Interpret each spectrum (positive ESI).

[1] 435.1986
417.1877|1.00 = C21H30NaO7+ (H2O lost); 403.2086|0.36; 399.1772|0.32; 435.1943|0.22 = C21H32NaO8+ precursor; 418.1908|0.14; 247.1666|0.09 = C14H24NaO2+ (C7H8O6 lost); 355.1875|0.08 = C20H28NaO4+ (CH4O4 lost); 378.0504|0.06; 371.1823|0.06 = C20H28NaO5+ (CH2O2 + H2O lost); 400.1801|0.05; 404.2115|0.05; 379.0530|0.04; 179.0315|0.04
Interpretation: C21H32NaO8+; most likely C21H32O8 as [M+Na]+. No structure assigned. (p = 0.95). RT 294 s.

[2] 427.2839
409.2731|1.00 = C27H37O3+ (H2O lost); 427.2832|0.43 = C27H39O4+ precursor; 267.1740|0.26 = C19H23O+ (C8H16O3 lost); 410.2764|0.19; 85.0647|0.15 = C5H9O+; 123.0803|0.13 = C8H11O+; 313.2157|0.12 = C21H29O2+ (C6H10O2 lost); 351.2312|0.12 = C24H31O2+ (C3H8O2 lost); 113.0596|0.10 = C6H9O2+; 391.2624|0.10 = C27H35O2+ (2 H2O lost); 249.1636|0.08 = C19H21+ (C8H18O4 lost); 341.2105|0.08 = C22H29O3+ (C5H10O lost); 343.1899|0.07 = C21H27O4+ (C6H12 lost); 285.1850|0.06 = C19H25O2+ (C8H14O2 lost)
Interpretation: Composition C27H39O4+; not identified further. (p = 1.00). RT 294 s.

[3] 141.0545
141.0546|1.00 = C7H9O3+ precursor; 95.0491|0.17 = C6H7O+ (CH2O2 lost); 55.0181|0.11 = C3H3O+ (C4H6O2 lost); 123.0440|0.10 = C7H7O2+ (H2O lost); 100.0393|0.09; 115.0390|0.08 = C5H7O3+ (C2H2 lost); 97.0284|0.07 = C5H5O2+ (C2H4O lost); 67.0544|0.04 = C5H7+ (C2H2O3 lost); 125.0232|0.04 = C6H5O3+ (CH4 lost); 124.0392|0.03; 95.0855|0.03; 96.0444|0.02; 81.0700|0.02; 97.0649|0.02 = C6H9O+ (CO2 lost)
Interpretation: C7H9O3+; most likely C7H8O3 as [M+H]+. No structure assigned. (p = 0.93). RT 290 s.

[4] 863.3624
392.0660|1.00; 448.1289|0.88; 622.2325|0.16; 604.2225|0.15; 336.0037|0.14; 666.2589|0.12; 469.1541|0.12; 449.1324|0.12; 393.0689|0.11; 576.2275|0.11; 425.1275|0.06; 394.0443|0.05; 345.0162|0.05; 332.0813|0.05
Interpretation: Unknown. RT 292 s.

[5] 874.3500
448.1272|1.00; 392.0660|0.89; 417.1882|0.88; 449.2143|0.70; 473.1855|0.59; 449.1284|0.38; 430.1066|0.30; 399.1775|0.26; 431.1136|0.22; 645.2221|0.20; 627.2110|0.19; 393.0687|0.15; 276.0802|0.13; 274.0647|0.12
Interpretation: No annotation. RT 301 s.

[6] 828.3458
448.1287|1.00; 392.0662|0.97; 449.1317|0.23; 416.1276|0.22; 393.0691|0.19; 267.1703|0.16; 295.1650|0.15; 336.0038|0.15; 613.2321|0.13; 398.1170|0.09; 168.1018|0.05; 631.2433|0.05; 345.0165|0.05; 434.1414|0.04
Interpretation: Unassigned. RT 304 s.

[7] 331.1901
331.1897|1.00 = C20H27O4+ precursor; 173.1323|0.67 = C13H17+ (C7H10O4 lost); 313.1793|0.67 = C20H25O3+ (H2O lost); 145.1010|0.38 = C11H13+ (C9H14O4 lost); 123.0439|0.34 = C7H7O2+; 133.1010|0.31; 191.1429|0.31 = C13H19O+ (C7H8O3 lost); 95.0491|0.30 = C6H7O+; 295.1689|0.29 = C20H23O2+ (2 H2O lost); 109.1011|0.29 = C8H13+; 107.0854|0.27 = C8H11+; 147.1167|0.26 = C11H15+ (C9H12O4 lost); 119.0854|0.26 = C9H11+; 95.0854|0.26 = C7H11+
Interpretation: Composition C20H27O4+; not identified further. (p = 1.00). RT 298 s.

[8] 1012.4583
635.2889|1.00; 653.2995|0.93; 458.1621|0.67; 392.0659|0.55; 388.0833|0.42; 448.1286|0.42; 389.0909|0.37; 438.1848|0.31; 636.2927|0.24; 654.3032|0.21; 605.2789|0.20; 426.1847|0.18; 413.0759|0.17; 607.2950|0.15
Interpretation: No annotation. RT 295 s.

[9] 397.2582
221.1534|1.00 = C14H21O2+ (C8H16O4 lost); 119.0855|0.92 = C9H11+; 203.1429|0.84 = C14H19O+ (C8H18O5 lost); 287.2003|0.76 = C19H27O2+ (C3H10O4 lost); 361.2376|0.75 = C22H33O4+ (2 H2O lost); 95.0855|0.69 = C7H11+; 379.2489|0.61 = C22H35O5+ (H2O lost); 175.1480|0.61 = C13H19+; 185.1324|0.56 = C14H17+; 159.1167|0.48 = C12H15+; 161.1324|0.48 = C12H17+; 145.1011|0.46 = C11H13+; 107.0855|0.43 = C8H11+; 147.1166|0.41 = C11H15+
Interpretation: Composition C22H37O6+; not identified further. (p = 0.95). RT 303 s.

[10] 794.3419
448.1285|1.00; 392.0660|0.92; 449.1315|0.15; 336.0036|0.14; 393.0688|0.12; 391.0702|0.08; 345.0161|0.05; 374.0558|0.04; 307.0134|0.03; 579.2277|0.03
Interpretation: No confident match or formula. RT 301 s.

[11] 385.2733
385.2733|1.00 = C25H37O3+ precursor; 367.2627|0.68 = C25H35O2+ (H2O lost); 107.0855|0.32 = C8H11+; 95.0855|0.31 = C7H11+; 135.1168|0.29 = C10H15+; 349.2523|0.26 = C25H33O+ (2 H2O lost); 147.1167|0.25 = C11H15+; 121.1012|0.24; 81.0699|0.23 = C6H9+; 231.1378|0.23 = C15H19O2+ (C10H18O lost); 109.1012|0.22 = C8H13+; 119.0855|0.21 = C9H11+; 215.1792|0.20 = C16H23+ (C9H14O3 lost); 93.0699|0.18 = C7H9+
Interpretation: Composition C25H37O3+; not identified further. (p = 1.00). RT 294 s.

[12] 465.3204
465.3198|1.00 = C27H45O6+ precursor; 85.0647|0.79 = C5H9O+; 429.2992|0.75 = C27H41O4+ (2 H2O lost); 113.0596|0.70 = C6H9O2+; 269.1898|0.63; 251.1792|0.62 = C19H23+; 415.1719|0.59; 447.1979|0.59; 411.2887|0.58 = C27H39O3+ (3 H2O lost); 447.3094|0.54 = C27H43O5+ (H2O lost); 393.2784|0.53 = C27H37O2+ (H8O4 lost); 281.2260|0.43; 287.2000|0.41 = C19H27O2+ (C8H18O4 lost); 143.1066|0.29 = C8H15O2+
Interpretation: Composition C27H45O6+; not identified further. (p = 0.99). RT 295 s.

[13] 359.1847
359.1845|1.00 = C21H27O5+ precursor; 341.1741|0.82 = C21H25O4+ (H2O lost); 85.0283|0.41 = C4H5O2+; 313.1794|0.36 = C20H25O3+ (CH2O2 lost); 261.1118|0.34 = C15H17O4+ (C6H10O lost); 125.0960|0.30 = C8H13O+; 145.1010|0.27 = C11H13+; 227.1427|0.26 = C16H19O+ (C5H8O4 lost); 87.0440|0.26 = C4H7O2+; 119.0854|0.25 = C9H11+; 295.1686|0.23 = C20H23O2+ (CH2O2 + H2O lost); 157.1010|0.22 = C12H13+; 229.1584|0.21 = C16H21O+ (C5H6O4 lost); 175.1480|0.19 = C13H19+ (C8H8O5 lost)
Interpretation: Composition C21H27O5+; not identified further. (p = 1.00). RT 299 s.

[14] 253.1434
175.1116|1.00 = C12H15O+ (C2H6O3 lost); 203.1065|0.77 = C13H15O2+ (CH6O2 lost); 207.1378|0.61 = C13H19O2+ (CH2O2 lost); 161.0959|0.53 = C11H13O+ (C3H8O3 lost); 133.1011|0.48; 235.1322|0.33 = C14H19O3+ (H2O lost); 147.1167|0.33 = C11H15+ (C3H6O4 lost); 221.1170|0.22 = C13H17O3+ (CH4O lost); 119.0855|0.18 = C9H11+ (C5H10O4 lost); 193.1222|0.18 = C12H17O2+ (C2H4O2 lost); 157.1011|0.15 = C12H13+ (C2H8O4 lost); 217.1222|0.12 = C14H17O2+ (2 H2O lost); 123.0915|0.08; 176.1150|0.08
Interpretation: C14H21O4+; most likely C14H20O4 as [M+H]+. No structure assigned. (p = 0.77). RT 290 s.

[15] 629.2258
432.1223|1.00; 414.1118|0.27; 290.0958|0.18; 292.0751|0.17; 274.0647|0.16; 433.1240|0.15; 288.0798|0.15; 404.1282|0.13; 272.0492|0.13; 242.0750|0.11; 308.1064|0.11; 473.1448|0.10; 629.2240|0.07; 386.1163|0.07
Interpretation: Unknown. RT 291 s.

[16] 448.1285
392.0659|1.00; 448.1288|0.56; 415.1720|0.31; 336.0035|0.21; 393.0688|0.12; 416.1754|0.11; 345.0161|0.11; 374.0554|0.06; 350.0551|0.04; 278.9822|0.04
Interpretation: Not annotated. RT 293 s.

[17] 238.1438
198.1123|1.00 = C10H16NO3+ (C3H4 lost); 238.1436|0.17 = C13H20NO3+ precursor; 178.1225|0.16 = C11H16NO+ (C2H4O2 lost); 153.0909|0.10 = C9H13O2+ (C4H7NO lost); 181.0858|0.06 = C10H13O3+ (C3H7N lost); 125.0232|0.04 = C6H5O3+ (C7H15N lost); 142.0498|0.04; 139.0389|0.03
Interpretation: Composition C13H20NO3+; not identified further. (p = 1.00). RT 290 s.

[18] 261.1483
215.1428|1.00 = C15H19O+ (CH2O2 lost); 173.1322|0.80 = C13H17+ (C3H4O3 lost); 261.1482|0.72 = C16H21O3+ precursor; 243.1376|0.54 = C16H19O2+ (H2O lost); 145.1010|0.49 = C11H13+ (C5H8O3 lost); 159.1166|0.47 = C12H15+ (C4H6O3 lost); 95.0854|0.44 = C7H11+ (C9H10O3 lost); 187.1479|0.40 = C14H19+ (C2H2O3 lost); 201.1272|0.35 = C14H17O+ (C2H4O2 lost); 119.0854|0.32 = C9H11+ (C7H10O3 lost); 163.1115|0.31; 233.1532|0.30 = C15H21O2+ (CO lost); 173.0960|0.27 = C12H13O+ (C4H8O2 lost); 95.0490|0.27
Interpretation: Level 3: related to the [M+H]+ ion of Terrecyclic Acid, C=C1C(=O)CC2C3CCC(C(=O)O)C12CC3(C)C, with +C (+12.0000 Da). Likely C16H20O3, observed as [M+H]+. The scaffold is a hypothesis. RT 299 s.

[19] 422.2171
120.0655|1.00 = C4H10NO3+; 74.0600|0.29 = C3H8NO+; 261.1483|0.23 = C16H21O3+ (C6H11NO4 lost); 102.0549|0.22 = C4H8NO2+; 243.1378|0.19 = C16H19O2+ (C6H13NO5 lost); 404.2061|0.17 = C22H30NO6+ (H2O lost); 403.2016|0.16; 386.1962|0.13 = C22H28NO5+ (2 H2O lost); 422.2179|0.09 = C22H32NO7+ precursor; 303.1582|0.08 = C18H23O4+ (C4H9NO3 lost); 368.1851|0.07 = C22H26NO4+ (3 H2O lost); 389.1932|0.07; 56.0498|0.06 = C3H6N+; 97.0284|0.04
Interpretation: C22H32NO7+; most likely C22H31NO7 as [M+H]+. No structure assigned. Likely class: Carboxylic acids and derivatives. (p = 0.88). RT 300 s.

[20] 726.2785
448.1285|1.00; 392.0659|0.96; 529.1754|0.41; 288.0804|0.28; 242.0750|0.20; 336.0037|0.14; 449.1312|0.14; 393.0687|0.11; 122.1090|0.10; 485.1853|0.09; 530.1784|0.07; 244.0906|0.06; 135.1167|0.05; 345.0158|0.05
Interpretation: Unassigned. RT 300 s.

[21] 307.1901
173.0960|1.00 = C12H13O+ (C6H14O3 lost); 145.1011|0.64 = C11H13+ (C7H14O4 lost); 229.1585|0.64 = C16H21O+ (C2H6O3 lost); 187.1480|0.55 = C14H19+ (C4H8O4 lost); 109.1011|0.54 = C8H13+ (C10H14O4 lost); 247.1691|0.46 = C16H23O2+ (C2H4O2 lost); 191.1065|0.34 = C12H15O2+ (C6H12O2 lost); 139.0753|0.32 = C8H11O2+ (C10H16O2 lost); 159.1167|0.30 = C12H15+ (C6H12O4 lost); 119.0855|0.28 = C9H11+ (C9H16O4 lost); 131.0855|0.23 = C10H11+ (C8H16O4 lost); 81.0699|0.22 = C6H9+; 201.1637|0.21 = C15H21+ (C3H6O4 lost); 289.1804|0.19 = C18H25O3+ (H2O lost)
Interpretation: Composition C18H27O4+; not identified further. (p = 1.00). RT 296 s.

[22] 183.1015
141.0545|1.00 = C7H9O3+ (C3H6 lost); 183.1014|0.45 = C10H15O3+ precursor; 123.0439|0.17 = C7H7O2+ (C3H8O lost); 165.0908|0.17 = C10H13O2+ (H2O lost); 139.0753|0.14 = C8H11O2+ (C2H4O lost); 125.0596|0.10 = C7H9O2+ (C3H6O lost); 167.0701|0.09; 142.0581|0.04; 166.0844|0.03
Interpretation: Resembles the [M+H]+ spectrum of 2-Methyl-5-(prop-1-en-2-yl)cyclohex-3-enone (C=C(C)C1C=CC(C)C(=O)C1, m/z 151.1117); the precursor differs by +O2. So [M+H]+ of C10H14O3. The formula is firmer than the structure. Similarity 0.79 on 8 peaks. RT 296 s.

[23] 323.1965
323.1960|1.00 = C17H27N2O4+ precursor; 156.1017|0.72 = C8H14NO2+ (C9H13NO2 lost); 287.1751|0.36 = C17H23N2O2+ (2 H2O lost); 305.1855|0.26 = C17H25N2O3+ (H2O lost); 138.0912|0.13 = C8H12NO+ (C9H15NO3 lost); 168.1017|0.10 = C9H14NO2+ (C8H13NO2 lost); 150.0912|0.07 = C9H12NO+ (C8H15NO3 lost); 288.1788|0.04; 157.1052|0.03; 306.1890|0.03
Interpretation: Tentative composition C17H27N2O4+. (p = 0.82). RT 297 s.

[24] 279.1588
233.1534|1.00 = C15H21O2+ (CH2O2 lost); 173.1323|0.83 = C13H17+ (C3H6O4 lost); 95.0854|0.57 = C7H11+ (C9H12O4 lost); 279.1571|0.57 = C16H23O4+ precursor; 215.1429|0.55 = C15H19O+ (CH2O2 + H2O lost); 261.1480|0.42 = C16H21O3+ (H2O lost); 95.0491|0.34 = C6H7O+ (C10H16O3 lost); 187.1480|0.33 = C14H19+ (C2H4O4 lost); 243.1377|0.27 = C16H19O2+ (2 H2O lost); 145.1010|0.21 = C11H13+ (C5H10O4 lost); 163.1115|0.20 = C11H15O+ (C5H8O3 lost); 119.0855|0.20 = C9H11+ (C7H12O4 lost); 81.0698|0.19 = C6H9+ (C10H14O4 lost); 165.0909|0.19 = C10H13O2+ (C6H10O2 lost)
Interpretation: Composition C16H23O4+; not identified further. (p = 1.00). RT 299 s.

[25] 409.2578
409.2578|1.00 = C23H37O6+ precursor; 391.2481|0.78 = C23H35O5+ (H2O lost); 123.0439|0.71 = C7H7O2+; 95.0855|0.42 = C7H11+; 373.2372|0.41 = C23H33O4+ (2 H2O lost); 109.1011|0.36 = C8H13+; 251.2004|0.34 = C16H27O2+ (C7H10O4 lost); 81.0699|0.32 = C6H9+; 121.1011|0.30; 107.0855|0.26 = C8H11+; 119.0855|0.25 = C9H11+; 191.1795|0.22 = C14H23+; 135.1167|0.22 = C10H15+; 313.2147|0.20
Interpretation: Composition C23H37O6+; not identified further. (p = 0.94). RT 292 s.

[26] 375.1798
173.1324|1.00 = C13H17+; 145.1011|0.90 = C11H13+; 201.1273|0.55 = C14H17O+ (C7H10O5 lost); 329.1743|0.49 = C20H25O4+ (CH2O2 lost); 357.1689|0.49 = C21H25O5+ (H2O lost); 311.1636|0.48 = C20H23O3+ (CH2O2 + H2O lost); 339.1586|0.42 = C21H23O4+ (2 H2O lost); 119.0855|0.32 = C9H11+; 85.0284|0.32 = C4H5O2+; 95.0855|0.29 = C7H11+; 219.1375|0.28 = C14H19O2+ (C7H8O4 lost); 87.0440|0.28 = C4H7O2+; 261.1117|0.23 = C15H17O4+ (C6H10O2 lost); 283.1689|0.23 = C19H23O2+ (C2H4O4 lost)
Interpretation: Composition C21H27O6+; not identified further. (p = 1.00). RT 294 s.

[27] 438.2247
438.2243|1.00 = C24H33NNaO5+ precursor; 394.1982|0.26 = C22H29NNaO4+ (C2H4O lost); 210.0371|0.04 = C7H9NNaO5+; 395.2018|0.04; 402.1909|0.02; 374.1957|0.01 = C21H28NO5+ (C3H5Na lost); 81.0700|0.01; 420.2076|0.01; 421.2741|0.01; 419.2017|0.01; 173.0963|0.01; 95.0854|0.01
Interpretation: C24H33NNaO5+; most likely C24H33NO5 as [M+Na]+. No structure assigned. (p = 0.94). RT 302 s.

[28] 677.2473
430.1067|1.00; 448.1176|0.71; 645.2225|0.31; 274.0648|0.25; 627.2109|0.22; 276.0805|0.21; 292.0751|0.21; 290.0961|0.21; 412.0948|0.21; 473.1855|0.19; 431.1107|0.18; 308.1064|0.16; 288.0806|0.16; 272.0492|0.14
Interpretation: Unknown. RT 299 s.

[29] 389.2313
123.0439|1.00 = C7H7O2+; 389.2332|0.49 = C23H33O5+ precursor; 311.1995|0.46 = C21H27O2+ (C2H6O3 lost); 371.2217|0.44 = C23H31O4+ (H2O lost); 145.1010|0.37 = C11H13+; 109.1011|0.36 = C8H13+; 283.2050|0.35 = C20H27O+ (C3H6O4 lost); 187.1479|0.34 = C14H19+; 119.0854|0.33 = C9H11+; 189.1637|0.32 = C14H21+; 329.2099|0.27 = C21H29O3+ (C2H4O2 lost); 243.1378|0.23 = C16H19O2+ (C7H14O3 lost); 133.1011|0.23; 121.1011|0.22
Interpretation: Composition C23H33O5+; not identified further. Likely class: Prenol lipids. (p = 1.00). RT 298 s.

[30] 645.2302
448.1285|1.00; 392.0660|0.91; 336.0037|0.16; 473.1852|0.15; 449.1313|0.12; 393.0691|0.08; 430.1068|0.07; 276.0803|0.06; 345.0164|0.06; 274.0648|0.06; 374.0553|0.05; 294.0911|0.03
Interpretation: No confident match or formula. RT 304 s.

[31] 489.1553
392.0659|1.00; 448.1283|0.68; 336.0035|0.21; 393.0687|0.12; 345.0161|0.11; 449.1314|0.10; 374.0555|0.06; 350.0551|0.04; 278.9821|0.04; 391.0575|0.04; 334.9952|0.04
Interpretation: Not annotated. RT 291 s.

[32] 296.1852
279.1581|1.00 = C16H23O4+ (NH3 lost); 233.1535|0.59 = C15H21O2+ (CH5NO2 lost); 95.0855|0.37 = C7H11+; 173.1324|0.36 = C13H17+ (C3H9NO4 lost); 261.1476|0.33 = C16H21O3+ (H2O + NH3 lost); 215.1429|0.28 = C15H19O+ (CH7NO3 lost); 81.0698|0.18 = C6H9+; 243.1378|0.17 = C16H19O2+ (2 H2O + NH3 lost); 119.0855|0.16 = C9H11+ (C7H15NO4 lost); 187.1480|0.14 = C14H19+ (C2H7NO4 lost); 145.1010|0.14 = C11H13+ (C5H13NO4 lost); 95.0491|0.14 = C6H7O+; 163.1116|0.13 = C11H15O+ (C5H11NO3 lost); 107.0855|0.13 = C8H11+ (C8H15NO4 lost)
Interpretation: C16H26NO4+; most likely C16H22O4 as [M+NH4]+. No structure assigned. (p = 0.97). RT 300 s.

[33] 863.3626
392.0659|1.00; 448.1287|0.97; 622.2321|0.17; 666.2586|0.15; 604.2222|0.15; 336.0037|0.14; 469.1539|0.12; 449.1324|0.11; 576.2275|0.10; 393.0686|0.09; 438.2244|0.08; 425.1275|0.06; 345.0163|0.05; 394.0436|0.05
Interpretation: No confident match or formula. RT 303 s.

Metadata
Source: Alternaria
Mass spectrometer: Q Exactive
Material: fungal culture extract
Extract: ethyl acetate
Time: 3 weeks
Method: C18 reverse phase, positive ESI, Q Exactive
Dataset: Chemical and Genetic Fungal Diversity
